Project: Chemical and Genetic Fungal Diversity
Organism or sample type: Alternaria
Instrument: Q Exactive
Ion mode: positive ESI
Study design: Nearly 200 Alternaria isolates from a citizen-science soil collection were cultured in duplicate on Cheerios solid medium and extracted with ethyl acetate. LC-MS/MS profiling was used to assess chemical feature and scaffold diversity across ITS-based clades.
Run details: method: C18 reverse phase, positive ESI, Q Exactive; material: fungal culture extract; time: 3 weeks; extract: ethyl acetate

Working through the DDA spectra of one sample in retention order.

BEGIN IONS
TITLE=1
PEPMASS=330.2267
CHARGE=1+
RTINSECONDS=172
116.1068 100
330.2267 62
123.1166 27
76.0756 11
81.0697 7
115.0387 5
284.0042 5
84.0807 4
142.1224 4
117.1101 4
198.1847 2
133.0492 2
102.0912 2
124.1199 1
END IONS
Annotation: C17H32NO5+; most likely C17H31NO5 as [M+H]+. No structure assigned. Class: Fatty Acyls. (p = 0.97).
Candidates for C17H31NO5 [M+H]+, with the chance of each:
COCCN1C(C)(C)CC(OC(=O)CCCC(=O)O)CC1(C)C (in silico), p=9%
COCCN1C(C)(C)CC(OC(=O)CCC(=O)OC)CC1(C)C (in silico), p=6%
not listed, p=85%

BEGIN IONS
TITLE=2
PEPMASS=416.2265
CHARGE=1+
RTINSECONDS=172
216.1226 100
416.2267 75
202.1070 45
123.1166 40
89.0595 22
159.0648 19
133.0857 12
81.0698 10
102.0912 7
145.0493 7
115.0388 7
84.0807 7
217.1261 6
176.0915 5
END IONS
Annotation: C20H34NO8+; most likely C20H33NO8 as [M+H]+. No structure assigned. (p = 0.96)

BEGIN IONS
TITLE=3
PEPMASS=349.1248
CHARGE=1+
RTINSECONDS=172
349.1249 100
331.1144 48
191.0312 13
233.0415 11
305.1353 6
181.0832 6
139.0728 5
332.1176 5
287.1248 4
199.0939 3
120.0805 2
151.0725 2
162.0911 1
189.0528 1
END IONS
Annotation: C16H22NaO7+; most likely C16H22O7 as [M+Na]+. No structure assigned. (p = 0.99)

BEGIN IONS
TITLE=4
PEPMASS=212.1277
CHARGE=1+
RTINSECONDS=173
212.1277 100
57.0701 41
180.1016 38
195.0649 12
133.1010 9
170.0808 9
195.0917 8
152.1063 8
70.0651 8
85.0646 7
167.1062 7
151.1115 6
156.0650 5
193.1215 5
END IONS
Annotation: C11H18NO3+; most likely C11H17NO3 as [M+H]+. No structure assigned. (p = 0.80)

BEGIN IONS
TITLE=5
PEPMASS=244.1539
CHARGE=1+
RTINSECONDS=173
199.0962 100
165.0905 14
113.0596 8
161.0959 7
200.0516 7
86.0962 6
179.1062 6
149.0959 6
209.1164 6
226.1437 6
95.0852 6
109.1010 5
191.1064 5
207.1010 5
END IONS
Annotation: Composition C12H22NO4+; not identified further. (p = 1.00)

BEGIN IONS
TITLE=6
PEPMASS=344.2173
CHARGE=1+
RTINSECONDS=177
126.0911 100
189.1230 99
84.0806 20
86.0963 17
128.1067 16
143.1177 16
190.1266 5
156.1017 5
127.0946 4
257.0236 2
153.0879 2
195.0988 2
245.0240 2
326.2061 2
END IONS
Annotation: C16H30N3O5+; most likely C16H29N3O5 as [M+H]+. No structure assigned. Class: Carboxylic acids and derivatives. (p = 1.00).
Candidates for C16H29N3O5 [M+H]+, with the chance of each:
CC(=O)NCCCCC(NC(=O)C(CC(C)C)NC(C)=O)C(=O)O (in silico), p=15%
CCC(C)C(NC(C)=O)C(=O)NC(CCCCNC(C)=O)C(=O)O (in silico), p=4%
not listed, p=81%

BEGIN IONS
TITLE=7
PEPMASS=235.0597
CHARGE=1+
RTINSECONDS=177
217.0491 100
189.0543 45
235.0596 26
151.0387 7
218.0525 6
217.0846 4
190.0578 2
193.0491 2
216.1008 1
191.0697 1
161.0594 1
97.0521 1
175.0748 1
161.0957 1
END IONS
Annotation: C12H11O5+; most likely C12H10O5 as [M+H]+. No structure assigned. (p = 0.94).
Candidates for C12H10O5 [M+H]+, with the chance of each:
Cc1cc(=O)c2c(CC(=O)O)cc(O)cc2o1, p=12%
Anhydrobrazilic Acid, COc1ccc2c(=O)c(CC(=O)O)coc2c1, p=8%
6-acetyl-5,7-dihydroxy-2-methylchromen-4-one, CC(=O)c1c(O)cc2oc(C)cc(=O)c2c1O, p=4%
not listed, p=76%

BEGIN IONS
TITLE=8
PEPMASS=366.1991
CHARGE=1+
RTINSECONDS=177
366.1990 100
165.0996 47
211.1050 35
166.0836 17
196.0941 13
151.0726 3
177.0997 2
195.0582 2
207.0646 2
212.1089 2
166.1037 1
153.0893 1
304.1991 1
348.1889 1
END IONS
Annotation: C16H29N3NaO5+; most likely C16H29N3O5 as [M+Na]+. No structure assigned. Class: Carboxylic acids and derivatives. (p = 0.98).
Candidates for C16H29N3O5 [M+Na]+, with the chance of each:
CC(=O)NCCCCC(NC(=O)C(CC(C)C)NC(C)=O)C(=O)O (in silico), p=11%
CCC(C)C(NC(C)=O)C(=O)NC(CCCCNC(C)=O)C(=O)O (in silico), p=5%
not listed, p=84%

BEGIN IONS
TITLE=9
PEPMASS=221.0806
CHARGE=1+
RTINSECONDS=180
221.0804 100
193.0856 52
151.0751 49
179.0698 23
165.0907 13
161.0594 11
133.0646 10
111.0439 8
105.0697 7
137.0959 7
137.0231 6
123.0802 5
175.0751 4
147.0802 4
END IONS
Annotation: Composition C12H13O4+; not identified further. (p = 1.00)

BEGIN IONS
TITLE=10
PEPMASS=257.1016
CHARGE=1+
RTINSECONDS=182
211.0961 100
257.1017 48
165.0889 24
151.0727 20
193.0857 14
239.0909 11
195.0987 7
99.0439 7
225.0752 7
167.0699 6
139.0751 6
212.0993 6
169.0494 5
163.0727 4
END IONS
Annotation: C12H17O6+; most likely C12H16O6 as [M+H]+. No structure assigned. (p = 0.96)

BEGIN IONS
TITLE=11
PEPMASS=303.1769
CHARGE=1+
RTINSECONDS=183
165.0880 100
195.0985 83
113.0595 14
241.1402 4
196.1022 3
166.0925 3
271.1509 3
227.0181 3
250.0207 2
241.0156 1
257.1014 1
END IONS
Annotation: Composition C11H23N6O4+; not identified further. (p = 0.90)

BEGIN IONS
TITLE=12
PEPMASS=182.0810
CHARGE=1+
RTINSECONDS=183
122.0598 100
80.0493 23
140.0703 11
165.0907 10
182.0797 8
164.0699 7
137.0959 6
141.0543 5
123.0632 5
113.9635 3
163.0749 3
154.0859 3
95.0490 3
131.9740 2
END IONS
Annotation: C9H12NO3+; most likely C9H11NO3 as [M+H]+. No structure assigned. (p = 0.99)
